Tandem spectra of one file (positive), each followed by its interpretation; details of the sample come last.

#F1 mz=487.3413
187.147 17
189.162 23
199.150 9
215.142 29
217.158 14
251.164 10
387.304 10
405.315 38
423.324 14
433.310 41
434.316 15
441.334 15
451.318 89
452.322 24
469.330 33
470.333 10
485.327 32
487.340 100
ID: Ion formula C30H47O5+; adduct and structure open. Likely class: Prenol lipids. tR 352 s.
Peak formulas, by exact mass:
  487.340 C30H47O5+ precursor
  469.330 C30H45O4+ (H2O lost)
  451.318 C30H43O3+ (2 H2O lost)
  441.334 C29H45O3+ (CH2O2 lost)
  433.310 C30H41O2+ (3 H2O lost)
  423.324 C29H43O2+ (CH2O2 + H2O lost)
  405.315 C29H41O+ (CH6O4 lost)
  387.304 C29H39+
  251.164 C15H23O3+
  217.158 C15H21O+
  215.142 C15H19O+
  187.147 C14H19+

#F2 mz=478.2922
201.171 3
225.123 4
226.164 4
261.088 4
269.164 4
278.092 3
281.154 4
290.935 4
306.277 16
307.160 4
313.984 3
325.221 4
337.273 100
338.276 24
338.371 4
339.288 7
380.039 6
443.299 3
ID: Lipid: LPE 18:2 (C23H44NO7P, [M+H]+). The chain is known only by its carbons and double bonds. tR 371 s.
Peak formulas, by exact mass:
  339.288 C21H39O3+
  337.273 C21H37O3+
  261.088 C11H18O5P+

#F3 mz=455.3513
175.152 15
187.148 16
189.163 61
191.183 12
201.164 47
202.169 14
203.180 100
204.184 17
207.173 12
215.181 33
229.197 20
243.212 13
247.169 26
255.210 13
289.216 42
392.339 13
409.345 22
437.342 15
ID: Ion formula C30H47O3+; adduct and structure open. tR 385 s.
Peak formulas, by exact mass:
  437.342 C30H45O2+ (H2O lost)
  409.345 C29H45O+ (CH2O2 lost)
  289.216 C19H29O2+
  255.210 C19H27+
  247.169 C16H23O2+
  243.212 C18H27+
  203.180 C15H23+
  201.164 C15H21+
  189.163 C14H21+
  187.148 C14H19+

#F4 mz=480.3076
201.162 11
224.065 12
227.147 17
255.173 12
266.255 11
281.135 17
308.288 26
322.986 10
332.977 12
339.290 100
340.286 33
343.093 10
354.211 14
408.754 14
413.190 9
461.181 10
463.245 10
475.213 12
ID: lysophosphatidylethanolamine; LPE 18:1; C23H46NO7P; [M+H]+. tR 393 s.
Peak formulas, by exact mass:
  339.290 C21H39O3+
  255.173 C18H23O+

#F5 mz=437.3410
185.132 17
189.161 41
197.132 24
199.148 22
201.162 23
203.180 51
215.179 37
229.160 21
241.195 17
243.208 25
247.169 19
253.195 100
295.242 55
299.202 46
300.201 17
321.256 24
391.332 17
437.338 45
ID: Ion formula C30H45O2+; adduct and structure open. tR 398 s.
Peak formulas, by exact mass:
  437.338 C30H45O2+ precursor
  321.256 C24H33+
  299.202 C20H27O2+
  295.242 C22H31+
  253.195 C19H25+
  247.169 C16H23O2+
  241.195 C18H25+
  215.179 C16H23+
  203.180 C15H23+
  199.148 C15H19+
  197.132 C15H17+
  185.132 C14H17+

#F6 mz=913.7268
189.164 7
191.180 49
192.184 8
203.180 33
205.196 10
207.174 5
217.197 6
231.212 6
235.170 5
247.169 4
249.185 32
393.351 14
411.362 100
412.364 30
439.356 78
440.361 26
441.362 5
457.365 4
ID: Ion formula C60H97O6+; adduct and structure open. tR 472 s.
Peak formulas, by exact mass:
  439.356 C30H47O2+
  411.362 C29H47O+
  393.351 C29H45+
  249.185 C16H25O2+
  235.170 C15H23O2+
  231.212 C17H27+
  207.174 C14H23O+
  205.196 C15H25+
  203.180 C15H23+
  191.180 C14H23+
  189.164 C14H21+

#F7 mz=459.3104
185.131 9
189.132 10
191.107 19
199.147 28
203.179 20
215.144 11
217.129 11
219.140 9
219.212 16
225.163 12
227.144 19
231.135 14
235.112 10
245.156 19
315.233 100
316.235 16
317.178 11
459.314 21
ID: Ion formula C28H43O5+; adduct and structure open. tR 481 s.
Peak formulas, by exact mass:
  459.314 C28H43O5+ precursor
  315.233 C21H31O2+
  235.112 C17H15O+
  227.144 C16H19O+
  225.163 C17H21+
  219.212 C16H27+
  203.179 C15H23+
  199.147 C15H19+
  191.107 C12H15O2+
Candidates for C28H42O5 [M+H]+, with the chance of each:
  Chaxine B, CC(C)C(C)C=CC(C)C1CCC2C(=CC(=O)OC3(C)CCC(O)CC3=O)C(=O)CCC21C: 0.15
  CC(C)C(C)C=CC(C)C1CCC2C(=CC(=O)OC3CCC(C)(O)C(=O)C3)C(=O)CCC21C: 0.04
  something else: 0.81

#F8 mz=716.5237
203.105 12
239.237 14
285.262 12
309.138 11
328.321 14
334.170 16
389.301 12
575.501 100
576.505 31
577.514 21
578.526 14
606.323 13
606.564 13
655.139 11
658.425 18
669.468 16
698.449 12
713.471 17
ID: Level 3: PE 34:2 | C39H74NO8P | [M+H]+. tR 516 s.
Peak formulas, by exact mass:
  575.501 C37H67O4+
  328.321 C20H42NO2+
  239.237 C16H31O+

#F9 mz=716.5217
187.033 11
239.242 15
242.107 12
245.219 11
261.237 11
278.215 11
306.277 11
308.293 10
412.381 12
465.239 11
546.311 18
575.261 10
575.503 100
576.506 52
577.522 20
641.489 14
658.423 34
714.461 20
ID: phosphatidylethanolamine; PE 34:2; C39H74NO8P; [M+H]+. tR 517 s.
Peak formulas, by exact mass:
  641.489 C37H70O6P+ (C2H5NO2 lost)
  575.503 C37H67O4+
  308.293 C20H38NO+
  306.277 C20H36NO+
  242.107 C12H19O3P+•

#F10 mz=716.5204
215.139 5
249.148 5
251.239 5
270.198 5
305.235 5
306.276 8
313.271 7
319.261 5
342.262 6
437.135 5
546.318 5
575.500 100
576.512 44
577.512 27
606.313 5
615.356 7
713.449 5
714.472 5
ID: PE 34:2, C39H74NO8P, [M+H]+; phosphatidylethanolamine by its class-specific fragments. tR 524 s.
Peak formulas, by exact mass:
  576.512 C33H71NO4P+
  575.500 C37H67O4+
  546.318 C27H49NO8P+
  249.148 C15H21O3+

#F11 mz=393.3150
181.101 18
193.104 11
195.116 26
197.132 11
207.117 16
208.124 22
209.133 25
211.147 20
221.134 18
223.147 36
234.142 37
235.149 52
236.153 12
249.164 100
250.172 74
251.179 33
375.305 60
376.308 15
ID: Tentative composition C28H41O+. tR 525 s.
Peak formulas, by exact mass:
  375.305 C28H39+ (H2O lost)
  251.179 C19H23+
  250.172 C19H22+•
  249.164 C19H21+
  235.149 C18H19+
  223.147 C17H19+
  209.133 C16H17+
  208.124 C16H16+•
  207.117 C16H15+
  197.132 C15H17+
  181.101 C14H13+

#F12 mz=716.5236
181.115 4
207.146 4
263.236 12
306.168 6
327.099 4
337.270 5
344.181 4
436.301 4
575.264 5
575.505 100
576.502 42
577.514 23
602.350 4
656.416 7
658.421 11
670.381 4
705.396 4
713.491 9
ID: Fragments are those of a phosphatidylethanolamine. Mass fits PE 34:2, C39H74NO8P, as [M+H]+. Sum composition; the individual chains are not resolved. tR 526 s.
Peak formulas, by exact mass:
  575.505 C37H67O4+
  263.236 C18H31O+

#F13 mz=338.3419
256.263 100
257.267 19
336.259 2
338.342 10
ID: Ion formula C22H44NO+; adduct and structure open. tR 547 s.
Peak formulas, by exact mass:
  338.342 C22H44NO+ precursor
  256.263 C16H34NO+ (C6H10 lost)
Candidates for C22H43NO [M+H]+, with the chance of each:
  N-cyclohexylhexadecanamide, CCCCCCCCCCCCCCCC(=O)NC1CCCCC1: 0.26
  something else: 0.74

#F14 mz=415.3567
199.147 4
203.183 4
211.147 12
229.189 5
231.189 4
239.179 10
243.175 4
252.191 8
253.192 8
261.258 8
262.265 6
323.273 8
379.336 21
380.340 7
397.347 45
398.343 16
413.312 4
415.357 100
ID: Ion formula C28H47O2+; adduct and structure open. Likely class: Steroids and steroid derivatives. tR 553 s.
Peak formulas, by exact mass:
  415.357 C28H47O2+ precursor
  397.347 C28H45O+ (H2O lost)
  379.336 C28H43+ (2 H2O lost)
  261.258 C19H33+
  243.175 C17H23O+
  199.147 C15H19+

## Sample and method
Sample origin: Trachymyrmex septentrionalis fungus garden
Mass spectrometer: maXis
Run details: extract: dichloromethane/methanol; method: C18 reversed phase, ESI, maXis Q-TOF; material: fungus garden
Title: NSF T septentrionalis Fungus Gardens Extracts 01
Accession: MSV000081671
